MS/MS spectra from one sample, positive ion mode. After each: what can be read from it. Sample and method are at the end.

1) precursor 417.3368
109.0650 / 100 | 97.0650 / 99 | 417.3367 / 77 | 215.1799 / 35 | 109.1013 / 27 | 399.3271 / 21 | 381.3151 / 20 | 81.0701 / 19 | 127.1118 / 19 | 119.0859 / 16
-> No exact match. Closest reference: testosterone enanthate, CCCCCCC(=O)OC1CCC2C3CCC4=CC(=O)CCC4(C)C3CCC12C ([M+H]+ 401.3050), shifted by +16.0313 (+CH4). So [M+H]+ of C27H44O3. The link is tentative. Retention 396 s.
Peaks:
- 417.3367 = C27H45O3+ (precursor)
- 119.0859 = C9H11+
- 109.1013 = C8H13+
- 109.0650 = C7H9O+
- 97.0650 = C6H9O+
- 81.0701 = C6H9+

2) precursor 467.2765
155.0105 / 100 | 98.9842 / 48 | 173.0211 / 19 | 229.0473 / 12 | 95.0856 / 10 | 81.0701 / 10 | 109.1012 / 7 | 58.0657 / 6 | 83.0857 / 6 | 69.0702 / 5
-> Ion C22H44O8P+, likely [M+H]+ of C22H43O8P; structure open. Likely class: Glycerophospholipids. Estimated probability 0.93. Retention 369 s.
Peaks:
- 229.0473 = C6H14O7P+
- 173.0211 = C3H10O6P+
- 155.0105 = C3H8O5P+
- 109.1012 = C8H13+
- 98.9842 = H4O4P+
- 95.0856 = C7H11+
- 83.0857 = C6H11+
- 81.0701 = C6H9+
- 69.0702 = C5H9+

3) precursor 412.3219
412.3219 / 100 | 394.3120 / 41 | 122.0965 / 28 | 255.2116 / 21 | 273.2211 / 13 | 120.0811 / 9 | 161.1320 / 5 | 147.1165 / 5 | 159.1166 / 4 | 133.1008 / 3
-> Ion formula C27H42NO2+; adduct and structure open. Likely class: Steroids and steroid derivatives. Estimated probability 1.00. Retention 268 s.
Peaks:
- 412.3219 = C27H42NO2+ (precursor)
- 394.3120 = C27H40NO+
- 273.2211 = C19H29O+
- 255.2116 = C19H27+
- 161.1320 = C12H17+
- 159.1166 = C12H15+
- 147.1165 = C11H15+
- 133.1008 = C10H13+
- 122.0965 = C8H12N+
- 120.0811 = C8H10N+

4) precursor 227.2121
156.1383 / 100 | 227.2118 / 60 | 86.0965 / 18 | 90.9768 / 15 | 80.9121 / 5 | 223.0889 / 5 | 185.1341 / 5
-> Ion formula C13H27N2O+; adduct and structure open. Estimated probability 0.99. Retention 145 s.
Peaks:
- 227.2118 = C13H27N2O+ (precursor)
- 156.1383 = C9H18NO+
- 86.0965 = C5H12N+

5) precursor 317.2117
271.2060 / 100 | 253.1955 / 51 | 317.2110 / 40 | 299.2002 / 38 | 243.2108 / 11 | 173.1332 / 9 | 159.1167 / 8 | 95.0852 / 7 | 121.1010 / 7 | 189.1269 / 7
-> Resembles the [M+H-H2O]+ spectrum of 9-hydroxy-7-(2-hydroxypropan-2-yl)-1,4a-dimethyl-2,3,4,9,10,10a-hexahydrophenanthrene-1-carboxylic acid (CC(C)(O)c1ccc2c(c1)C(O)CC1C(C)(C(=O)O)CCCC21C, m/z 315.1955); the precursor differs by +H2. That gives C20H29O3+. The formula is firmer than the structure. Retention 203 s.
Peaks:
- 317.2110 = C20H29O3+ (precursor)
- 299.2002 = C20H27O2+
- 271.2060 = C19H27O+
- 253.1955 = C19H25+
- 189.1269 = C13H17O+
- 173.1332 = C13H17+
- 159.1167 = C12H15+
- 95.0852 = C7H11+

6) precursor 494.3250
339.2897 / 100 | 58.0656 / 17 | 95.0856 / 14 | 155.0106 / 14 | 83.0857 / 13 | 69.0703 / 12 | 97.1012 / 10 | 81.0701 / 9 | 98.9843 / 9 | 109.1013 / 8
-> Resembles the [M+H]+ spectrum of LPE 18:1 (m/z 480.3085); the precursor differs by +CH2. Ion C24H49NO7P+, neutral C24H48NO7P. Most simply one more CH2 (methylated form or homolog), position undetermined. The formula is firmer than the structure. Retention 380 s.
Peaks:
- 339.2897 = C21H39O3+
- 155.0106 = C3H8O5P+
- 109.1013 = C8H13+
- 98.9843 = H4O4P+
- 97.1012 = C7H13+
- 95.0856 = C7H11+
- 83.0857 = C6H11+
- 81.0701 = C6H9+
- 69.0703 = C5H9+

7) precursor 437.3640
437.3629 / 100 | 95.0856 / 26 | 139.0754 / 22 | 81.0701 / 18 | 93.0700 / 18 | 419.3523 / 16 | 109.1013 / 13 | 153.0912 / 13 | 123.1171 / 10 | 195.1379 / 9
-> Ion formula C27H49O4+; adduct and structure open. Estimated probability 0.99. Retention 423 s.
Peaks:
- 437.3629 = C27H49O4+ (precursor)
- 419.3523 = C27H47O3+
- 195.1379 = C12H19O2+
- 153.0912 = C9H13O2+
- 139.0754 = C8H11O2+
- 123.1171 = C9H15+
- 109.1013 = C8H13+
- 95.0856 = C7H11+
- 93.0700 = C7H9+
- 81.0701 = C6H9+

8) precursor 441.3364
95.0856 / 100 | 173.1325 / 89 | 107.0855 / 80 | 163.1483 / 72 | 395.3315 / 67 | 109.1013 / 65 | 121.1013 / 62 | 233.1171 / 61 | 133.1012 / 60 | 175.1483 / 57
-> Level 3: related to the [M+H]+ ion of Platanic acid, CC(=O)C1CCC2(C(=O)O)CCC3(C)C(CCC4C5(C)CCC(O)C(C)(C)C5CCC43C)C12, with -H2O (-18.0106 Da). That gives C29H45O3+. Reads as water lost: an anhydro form, or an in-source dehydration ion of the same compound. The link is tentative. Retention 328 s.
Peaks:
- 395.3315 = C28H43O+
- 175.1483 = C13H19+
- 173.1325 = C13H17+
- 163.1483 = C12H19+
- 133.1012 = C10H13+
- 109.1013 = C8H13+
- 107.0855 = C8H11+
- 95.0856 = C7H11+

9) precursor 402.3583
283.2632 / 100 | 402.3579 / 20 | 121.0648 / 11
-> Ion formula C23H48NO4+; adduct and structure open. Estimated probability 0.99. Retention 409 s.
Peaks:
- 402.3579 = C23H48NO4+ (precursor)
- 283.2632 = C18H35O2+
- 121.0648 = C8H9O+

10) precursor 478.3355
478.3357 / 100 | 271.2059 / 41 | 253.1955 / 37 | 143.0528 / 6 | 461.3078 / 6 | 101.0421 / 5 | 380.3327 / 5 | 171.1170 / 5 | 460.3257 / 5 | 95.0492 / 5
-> Ion formula C28H48NO3S+; adduct and structure open. Likely class: Steroids and steroid derivatives. Estimated probability 0.96. Retention 233 s.
Peaks:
- 478.3357 = C28H48NO3S+ (precursor)
- 461.3078 = C28H45O3S+
- 460.3257 = C28H46NO2S+
- 380.3327 = C27H42N+
- 271.2059 = C19H27O+
- 253.1955 = C19H25+
- 171.1170 = C13H15+
- 143.0528 = C7H11OS+
- 101.0421 = C5H9S+
- 95.0492 = C6H7O+

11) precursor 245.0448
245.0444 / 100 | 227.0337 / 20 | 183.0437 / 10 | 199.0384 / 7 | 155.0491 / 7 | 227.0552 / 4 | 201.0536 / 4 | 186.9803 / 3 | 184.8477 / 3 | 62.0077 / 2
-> Ion C13H9O5+, likely [M+H]+ of C13H8O5; structure open. Estimated probability 0.92. Retention 197 s.
Structure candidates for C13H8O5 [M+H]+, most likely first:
- Urolithin C, O=c1oc2cc(O)ccc2c2cc(O)c(O)cc12: 0.50
- 4,9,10-trihydroxybenzo[c]chromen-6-one, O=c1oc2c(O)cccc2c2c(O)c(O)ccc12: 0.07
- something else: 0.43
Peaks:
- 245.0444 = C13H9O5+ (precursor)
- 227.0337 = C13H7O4+
- 199.0384 = C12H7O3+
- 183.0437 = C12H7O2+
- 155.0491 = C11H7O+

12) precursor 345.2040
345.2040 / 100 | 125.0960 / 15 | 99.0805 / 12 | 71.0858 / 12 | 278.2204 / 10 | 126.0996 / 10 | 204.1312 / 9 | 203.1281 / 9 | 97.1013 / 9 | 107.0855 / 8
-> Ion formula C19H30NaO4+; adduct and structure open. Another ion of the same compound would help confirm this. Estimated probability 0.95. Retention 394 s.
Peaks:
- 345.2040 = C19H30NaO4+ (precursor)
- 203.1281 = C10H19O4+
- 125.0960 = C8H13O+
- 107.0855 = C8H11+
- 99.0805 = C6H11O+
- 97.1013 = C7H13+
- 71.0858 = C5H11+

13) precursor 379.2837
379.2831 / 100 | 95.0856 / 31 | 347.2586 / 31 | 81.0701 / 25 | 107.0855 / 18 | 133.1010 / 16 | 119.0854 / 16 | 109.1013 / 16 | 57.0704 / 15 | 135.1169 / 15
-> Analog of MG 18:3; mass difference +26.0157, +C2H2. Formula C23H38O4, [M+H]+. The formula is firmer than the structure. Retention 445 s.
Peaks:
- 379.2831 = C23H39O4+ (precursor)
- 133.1010 = C10H13+
- 119.0854 = C9H11+
- 109.1013 = C8H13+
- 107.0855 = C8H11+
- 95.0856 = C7H11+
- 81.0701 = C6H9+
- 57.0704 = C4H9+

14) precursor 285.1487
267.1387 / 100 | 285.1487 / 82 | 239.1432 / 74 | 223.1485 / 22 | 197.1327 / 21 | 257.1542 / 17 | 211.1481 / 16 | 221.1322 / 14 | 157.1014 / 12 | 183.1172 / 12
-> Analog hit: 9-hydroxy-7-(2-hydroxypropan-2-yl)-1,4a-dimethyl-2,3,4,9,10,10a-hexahydrophenanthrene-1-carboxylic acid | CC(C)(O)c1ccc2c(c1)C(O)CC1C(C)(C(=O)O)CCCC21C | [M+H-H2O]+ | delta -30.0470 | -C2H6. That gives C18H21O3+. The formula is firmer than the structure. Retention 181 s.
Peaks:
- 285.1487 = C18H21O3+ (precursor)
- 267.1387 = C18H19O2+
- 239.1432 = C17H19O+
- 221.1322 = C17H17+
- 211.1481 = C16H19+
- 183.1172 = C14H15+
- 157.1014 = C12H13+

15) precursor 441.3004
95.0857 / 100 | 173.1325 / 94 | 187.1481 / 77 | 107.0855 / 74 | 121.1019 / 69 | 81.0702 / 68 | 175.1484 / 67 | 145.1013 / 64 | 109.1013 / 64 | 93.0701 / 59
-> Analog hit: Asiatic Acid | CC1CCC2(C(=O)O)CCC3(C)C(=CCC4C5(C)CC(O)C(O)C(C)(CO)C5CCC43C)C2C1C | [M+H-H2O]+ | delta -30.0470 | -C2H6. Ion formula C28H41O4+. The scaffold is a hypothesis. Retention 312 s.
Peaks:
- 187.1481 = C14H19+
- 175.1484 = C13H19+
- 173.1325 = C13H17+
- 145.1013 = C11H13+
- 109.1013 = C8H13+
- 107.0855 = C8H11+
- 95.0857 = C7H11+
- 93.0701 = C7H9+
- 81.0702 = C6H9+

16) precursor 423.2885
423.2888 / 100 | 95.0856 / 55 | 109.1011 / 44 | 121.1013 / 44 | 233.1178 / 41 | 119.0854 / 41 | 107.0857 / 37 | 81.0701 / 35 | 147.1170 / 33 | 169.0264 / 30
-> Level 3: related to the [M+H-H2O]+ ion of enoxolone, CC1(C(=O)O)CCC2(C)CCC3(C)C(=CC(=O)C4C5(C)CCC(O)C(C)(C)C5CCC43C)C2C1, with -C2H6 (-30.0470 Da). Ion formula C28H39O3+. Treat the relationship as a lead only. Retention 461 s.
Peaks:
- 423.2888 = C28H39O3+ (precursor)
- 147.1170 = C11H15+
- 119.0854 = C9H11+
- 109.1011 = C8H13+
- 107.0857 = C8H11+
- 95.0856 = C7H11+
- 81.0701 = C6H9+

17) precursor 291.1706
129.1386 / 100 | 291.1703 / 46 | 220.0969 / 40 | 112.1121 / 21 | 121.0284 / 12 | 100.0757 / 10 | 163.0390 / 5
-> Ion C16H23N2O3+, likely [M+H]+ of C16H22N2O3; structure open. Estimated probability 0.99. Retention 36 s.
Peaks:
- 291.1703 = C16H23N2O3+ (precursor)
- 220.0969 = C12H14NO3+
- 163.0390 = C9H7O3+
- 129.1386 = C7H17N2+
- 121.0284 = C7H5O2+
- 112.1121 = C7H14N+
- 100.0757 = C5H10NO+

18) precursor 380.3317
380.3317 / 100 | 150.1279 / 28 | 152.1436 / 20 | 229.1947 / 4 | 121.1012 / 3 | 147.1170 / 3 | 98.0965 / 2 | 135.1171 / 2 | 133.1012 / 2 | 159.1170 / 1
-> Level 4: C27H42N+. Retention 276 s.
Peaks:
- 380.3317 = C27H42N+ (precursor)
- 229.1947 = C17H25+
- 159.1170 = C12H15+
- 152.1436 = C10H18N+
- 150.1279 = C10H16N+
- 147.1170 = C11H15+
- 133.1012 = C10H13+
- 98.0965 = C6H12N+

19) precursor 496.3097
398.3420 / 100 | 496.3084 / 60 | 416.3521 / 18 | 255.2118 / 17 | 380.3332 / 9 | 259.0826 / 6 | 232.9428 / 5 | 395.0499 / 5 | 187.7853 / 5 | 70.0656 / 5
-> Ion C27H46NO5S+, likely [M+H]+ of C27H45NO5S; structure open. Likely class: Steroids and steroid derivatives. Estimated probability 0.93. Retention 257 s.
Structure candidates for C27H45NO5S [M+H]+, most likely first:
- CC1CCC2(NC1)OC1CC3C4CCC5CC(OS(=O)(=O)O)CCC5(C)C4CCC3(C)C1C2C (in silico): 0.13
- something else: 0.87
Peaks:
- 496.3084 = C27H46NO5S+ (precursor)
- 416.3521 = C27H46NO2+
- 398.3420 = C27H44NO+
- 255.2118 = C19H27+
- 70.0656 = C4H8N+

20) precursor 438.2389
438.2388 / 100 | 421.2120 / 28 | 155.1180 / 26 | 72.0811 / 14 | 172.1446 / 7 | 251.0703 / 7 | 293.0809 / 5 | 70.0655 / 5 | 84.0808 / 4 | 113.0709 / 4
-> Level 2: Lunarine | C25H31N3O4 | [M+H]+ | O=C1CCC23C=CC(=O)NCCCCNCCCNC(=O)C=Cc4ccc(c2c4)OC3C1. Compound class: Organoheterocyclic compounds > Coumarans. Retention 167 s.
Peaks:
- 438.2388 = C25H32N3O4+ (precursor)
- 421.2120 = C25H29N2O4+
- 293.0809 = C18H13O4+
- 251.0703 = C16H11O3+
- 172.1446 = C8H18N3O+
- 155.1180 = C8H15N2O+
- 113.0709 = C5H9N2O+
- 84.0808 = C5H10N+
- 72.0811 = C4H10N+
- 70.0655 = C4H8N+

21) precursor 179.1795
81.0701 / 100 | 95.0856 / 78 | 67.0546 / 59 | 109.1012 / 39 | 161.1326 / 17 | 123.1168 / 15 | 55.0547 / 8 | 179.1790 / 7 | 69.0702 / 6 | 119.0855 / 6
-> Ion formula C13H23+; adduct and structure open. Estimated probability 1.00. Retention 440 s.
Peaks:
- 179.1790 = C13H23+ (precursor)
- 123.1168 = C9H15+
- 109.1012 = C8H13+
- 95.0856 = C7H11+
- 81.0701 = C6H9+
- 69.0702 = C5H9+
- 67.0546 = C5H7+
- 55.0547 = C4H7+

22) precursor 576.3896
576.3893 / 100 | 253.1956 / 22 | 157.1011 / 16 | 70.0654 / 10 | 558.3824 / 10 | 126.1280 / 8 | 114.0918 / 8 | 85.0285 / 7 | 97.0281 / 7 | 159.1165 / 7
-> Ion formula C33H54NO7+; adduct and structure open. Likely class: Steroids and steroid derivatives. Estimated probability 1.00. Retention 221 s.
Peaks:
- 576.3893 = C33H54NO7+ (precursor)
- 253.1956 = C19H25+
- 159.1165 = C12H15+
- 157.1011 = C12H13+
- 126.1280 = C8H16N+
- 114.0918 = C6H12NO+
- 97.0281 = C5H5O2+
- 85.0285 = C4H5O2+
- 70.0654 = C4H8N+

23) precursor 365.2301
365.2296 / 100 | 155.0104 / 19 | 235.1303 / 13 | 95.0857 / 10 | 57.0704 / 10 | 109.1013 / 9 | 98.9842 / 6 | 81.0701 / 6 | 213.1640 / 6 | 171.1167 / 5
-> Ion formula C19H34NaO5+; adduct and structure open. Another ion of the same compound would help confirm this. Estimated probability 0.94. Retention 359 s.
Peaks:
- 365.2296 = C19H34NaO5+ (precursor)
- 235.1303 = C12H20NaO3+
- 213.1640 = C16H21+
- 171.1167 = C13H15+
- 109.1013 = C8H13+
- 95.0857 = C7H11+
- 81.0701 = C6H9+
- 57.0704 = C4H9+

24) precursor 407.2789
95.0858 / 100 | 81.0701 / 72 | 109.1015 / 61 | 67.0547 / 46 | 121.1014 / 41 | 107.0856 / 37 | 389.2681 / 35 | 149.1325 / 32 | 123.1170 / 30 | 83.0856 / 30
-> Best ion formula, uncertain: C24H39O5+. Estimated probability 0.78. Retention 382 s.
Peaks:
- 389.2681 = C24H37O4+
- 149.1325 = C11H17+
- 123.1170 = C9H15+
- 109.1015 = C8H13+
- 107.0856 = C8H11+
- 95.0858 = C7H11+
- 83.0856 = C6H11+
- 81.0701 = C6H9+
- 67.0547 = C5H7+

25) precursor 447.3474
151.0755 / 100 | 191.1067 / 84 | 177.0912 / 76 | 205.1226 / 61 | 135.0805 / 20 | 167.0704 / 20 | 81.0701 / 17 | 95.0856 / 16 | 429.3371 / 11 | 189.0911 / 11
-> Ion formula C28H47O4+; adduct and structure open. Likely class: Prenol lipids. Estimated probability 0.99. Retention 405 s.
Peaks:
- 429.3371 = C28H45O3+
- 205.1226 = C13H17O2+
- 191.1067 = C12H15O2+
- 189.0911 = C12H13O2+
- 177.0912 = C11H13O2+
- 167.0704 = C9H11O3+
- 151.0755 = C9H11O2+
- 135.0805 = C9H11O+
- 95.0856 = C7H11+
- 81.0701 = C6H9+

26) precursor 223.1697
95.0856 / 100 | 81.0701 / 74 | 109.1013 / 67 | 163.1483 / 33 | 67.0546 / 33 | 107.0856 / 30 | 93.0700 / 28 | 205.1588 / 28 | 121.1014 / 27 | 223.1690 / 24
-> Level 3: related to the [M+H]+ ion of b-Caryophyllene oxide, C=C1CCC2OC2(C)CCC2C1CC2(C)C, with +O -CH2 (+1.9793 Da). Likely C14H22O2, observed as [M+H]+. Treat the relationship as a lead only. Retention 406 s.
Peaks:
- 223.1690 = C14H23O2+ (precursor)
- 205.1588 = C14H21O+
- 163.1483 = C12H19+
- 109.1013 = C8H13+
- 107.0856 = C8H11+
- 95.0856 = C7H11+
- 93.0700 = C7H9+
- 81.0701 = C6H9+
- 67.0546 = C5H7+

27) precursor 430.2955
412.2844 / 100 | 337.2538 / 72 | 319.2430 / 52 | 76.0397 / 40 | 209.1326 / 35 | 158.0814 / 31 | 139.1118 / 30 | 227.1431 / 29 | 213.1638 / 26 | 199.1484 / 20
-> Ion formula C26H40NO4+; adduct and structure open. Likely class: Steroids and steroid derivatives. Estimated probability 1.00. Retention 271 s.
Peaks:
- 412.2844 = C26H38NO3+
- 337.2538 = C24H33O+
- 319.2430 = C24H31+
- 227.1431 = C16H19O+
- 213.1638 = C16H21+
- 209.1326 = C16H17+
- 199.1484 = C15H19+
- 158.0814 = C7H12NO3+
- 139.1118 = C9H15O+
- 76.0397 = C2H6NO2+

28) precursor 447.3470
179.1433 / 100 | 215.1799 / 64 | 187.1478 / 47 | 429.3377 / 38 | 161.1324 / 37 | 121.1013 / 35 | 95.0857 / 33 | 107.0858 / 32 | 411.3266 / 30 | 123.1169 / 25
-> Ion formula C28H47O4+; adduct and structure open. Estimated probability 0.98. Retention 311 s.
Peaks:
- 429.3377 = C28H45O3+
- 411.3266 = C28H43O2+
- 215.1799 = C16H23+
- 187.1478 = C14H19+
- 179.1433 = C12H19O+
- 161.1324 = C12H17+
- 123.1169 = C9H15+
- 107.0858 = C8H11+
- 95.0857 = C7H11+

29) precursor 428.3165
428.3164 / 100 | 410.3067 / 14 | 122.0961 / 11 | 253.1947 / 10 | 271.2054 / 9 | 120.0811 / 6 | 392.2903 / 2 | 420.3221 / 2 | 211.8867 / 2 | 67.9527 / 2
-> Ion formula C27H42NO3+; adduct and structure open. Likely class: Steroids and steroid derivatives. Estimated probability 0.99. Retention 217 s.
Peaks:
- 428.3164 = C27H42NO3+ (precursor)
- 410.3067 = C27H40NO2+
- 271.2054 = C19H27O+
- 253.1947 = C19H25+
- 122.0961 = C8H12N+
- 120.0811 = C8H10N+

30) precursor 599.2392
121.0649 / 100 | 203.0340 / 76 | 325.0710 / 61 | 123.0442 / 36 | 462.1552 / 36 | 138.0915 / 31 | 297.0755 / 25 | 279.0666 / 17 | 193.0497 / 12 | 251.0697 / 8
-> Ion C34H35N2O8+, likely [M+H]+ of C34H34N2O8; structure open. Estimated probability 0.98. Retention 246 s.
Structure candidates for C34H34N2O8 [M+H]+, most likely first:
- O=C(NCCc1ccc(O)cc1)C(=Cc1ccc(O)c(O)c1)C(Cc1ccc(O)c(O)c1)C(=O)NCCc1ccc(O)cc1 (in silico): 0.16
- O=C(NCCc1ccc(O)cc1)C1Cc2cc(O)c(O)cc2C(c2ccc(O)c(O)c2)C1C(=O)NCCc1ccc(O)cc1 (in silico): 0.04
- something else: 0.80
Peaks:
- 462.1552 = C26H24NO7+
- 325.0710 = C18H13O6+
- 297.0755 = C17H13O5+
- 251.0697 = C16H11O3+
- 203.0340 = C11H7O4+
- 193.0497 = C10H9O4+
- 138.0915 = C8H12NO+
- 123.0442 = C7H7O2+
- 121.0649 = C8H9O+

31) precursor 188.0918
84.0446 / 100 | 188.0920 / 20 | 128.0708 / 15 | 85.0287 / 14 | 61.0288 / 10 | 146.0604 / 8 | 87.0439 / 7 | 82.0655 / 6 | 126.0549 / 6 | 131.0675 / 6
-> Ion formula C8H14NO4+; adduct and structure open. Estimated probability 1.00. Retention 230 s.
Structure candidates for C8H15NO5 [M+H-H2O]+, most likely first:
- 2-(Acetylamino)-2,6-Dideoxy-Alpha-Galactopyranose, CC(=O)NC1C(O)OC(C)C(O)C1O: 0.44
- N-(3,4,5-trihydroxy-6-methyloxan-2-yl)acetamide, CC(=O)NC1OC(C)C(O)C(O)C1O: 0.05
- something else: 0.51
Peaks:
- 188.0920 = C8H14NO4+ (precursor)
- 128.0708 = C6H10NO2+
- 126.0549 = C6H8NO2+
- 87.0439 = C4H7O2+
- 85.0287 = C4H5O2+
- 84.0446 = C4H6NO+
- 82.0655 = C5H8N+
- 61.0288 = C2H5O2+

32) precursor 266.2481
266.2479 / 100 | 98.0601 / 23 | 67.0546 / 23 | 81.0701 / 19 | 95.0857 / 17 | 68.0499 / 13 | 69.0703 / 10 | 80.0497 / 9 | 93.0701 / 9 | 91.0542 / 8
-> Ion formula C17H32NO+; adduct and structure open. Estimated probability 0.97. Retention 327 s.
Peaks:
- 266.2479 = C17H32NO+ (precursor)
- 98.0601 = C5H8NO+
- 95.0857 = C7H11+
- 93.0701 = C7H9+
- 91.0542 = C7H7+
- 81.0701 = C6H9+
- 80.0497 = C5H6N+
- 69.0703 = C5H9+
- 68.0499 = C4H6N+
- 67.0546 = C5H7+

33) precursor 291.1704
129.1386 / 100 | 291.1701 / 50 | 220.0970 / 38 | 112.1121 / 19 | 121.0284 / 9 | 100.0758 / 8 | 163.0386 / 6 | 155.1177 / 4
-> Ion C16H23N2O3+, likely [M+H]+ of C16H22N2O3; structure open. Estimated probability 0.99. Retention 58 s.
Peaks:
- 291.1701 = C16H23N2O3+ (precursor)
- 220.0970 = C12H14NO3+
- 163.0386 = C9H7O3+
- 155.1177 = C8H15N2O+
- 129.1386 = C7H17N2+
- 121.0284 = C7H5O2+
- 112.1121 = C7H14N+
- 100.0758 = C5H10NO+

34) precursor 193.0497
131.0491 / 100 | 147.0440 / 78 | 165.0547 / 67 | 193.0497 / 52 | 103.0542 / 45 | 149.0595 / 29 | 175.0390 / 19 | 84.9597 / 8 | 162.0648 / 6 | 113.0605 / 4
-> Ion formula C10H9O4+; adduct and structure open. Estimated probability 1.00. Retention 185 s.
Peaks:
- 193.0497 = C10H9O4+ (precursor)
- 175.0390 = C10H7O3+
- 165.0547 = C9H9O3+
- 149.0595 = C9H9O2+
- 147.0440 = C9H7O2+
- 131.0491 = C9H7O+
- 103.0542 = C8H7+

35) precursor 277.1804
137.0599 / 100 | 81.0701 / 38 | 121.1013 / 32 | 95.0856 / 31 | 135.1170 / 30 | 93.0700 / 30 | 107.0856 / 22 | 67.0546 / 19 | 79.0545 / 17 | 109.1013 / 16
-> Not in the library, but it fragments like 4,4a-Dimethyl-6-prop-1-en-2-yl-1,3,4,5,6,7-hexahydronaphthalen-2-one (C=C(C)C1CC=C2CC(=O)CC(C)C2(C)C1) offset by +58.0055 = +C2H2O2. Formula C17H24O3, [M+H]+. The formula is firmer than the structure. Retention 352 s.
Peaks:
- 137.0599 = C8H9O2+
- 109.1013 = C8H13+
- 107.0856 = C8H11+
- 95.0856 = C7H11+
- 93.0700 = C7H9+
- 81.0701 = C6H9+
- 79.0545 = C6H7+
- 67.0546 = C5H7+

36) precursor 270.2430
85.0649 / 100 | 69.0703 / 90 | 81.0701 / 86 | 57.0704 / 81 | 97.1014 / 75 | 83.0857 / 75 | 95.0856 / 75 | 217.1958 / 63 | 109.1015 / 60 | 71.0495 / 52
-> Ion formula C16H32NO2+; adduct and structure open. Estimated probability 0.99. Retention 344 s.
Peaks:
- 217.1958 = C16H25+
- 109.1015 = C8H13+
- 97.1014 = C7H13+
- 95.0856 = C7H11+
- 85.0649 = C5H9O+
- 83.0857 = C6H11+
- 81.0701 = C6H9+
- 71.0495 = C4H7O+
- 69.0703 = C5H9+
- 57.0704 = C4H9+

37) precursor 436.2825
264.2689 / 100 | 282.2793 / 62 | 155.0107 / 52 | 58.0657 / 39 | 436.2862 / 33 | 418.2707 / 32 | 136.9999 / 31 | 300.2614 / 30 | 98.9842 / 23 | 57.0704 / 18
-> Best ion formula, uncertain: C21H43NO6P+. Estimated probability 0.60. Retention 358 s.
Peaks:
- 436.2862 = C21H43NO6P+ (precursor)
- 282.2793 = C18H36NO+
- 264.2689 = C18H34N+
- 155.0107 = C3H8O5P+
- 136.9999 = C3H6O4P+
- 98.9842 = H4O4P+
- 58.0657 = C3H8N+
- 57.0704 = C4H9+

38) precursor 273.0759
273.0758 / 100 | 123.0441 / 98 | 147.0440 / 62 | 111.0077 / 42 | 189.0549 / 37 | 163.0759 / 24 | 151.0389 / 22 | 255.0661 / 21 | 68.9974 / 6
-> Ion formula C15H13O5+; adduct and structure open. Estimated probability 1.00. Retention 165 s.
Peaks:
- 273.0758 = C15H13O5+ (precursor)
- 255.0661 = C15H11O4+
- 189.0549 = C11H9O3+
- 151.0389 = C8H7O3+
- 147.0440 = C9H7O2+
- 123.0441 = C7H7O2+
- 111.0077 = C5H3O3+
- 68.9974 = C3HO2+

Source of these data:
Source given for the study: environmental samples
Acquired on: Q Exactive
Preparation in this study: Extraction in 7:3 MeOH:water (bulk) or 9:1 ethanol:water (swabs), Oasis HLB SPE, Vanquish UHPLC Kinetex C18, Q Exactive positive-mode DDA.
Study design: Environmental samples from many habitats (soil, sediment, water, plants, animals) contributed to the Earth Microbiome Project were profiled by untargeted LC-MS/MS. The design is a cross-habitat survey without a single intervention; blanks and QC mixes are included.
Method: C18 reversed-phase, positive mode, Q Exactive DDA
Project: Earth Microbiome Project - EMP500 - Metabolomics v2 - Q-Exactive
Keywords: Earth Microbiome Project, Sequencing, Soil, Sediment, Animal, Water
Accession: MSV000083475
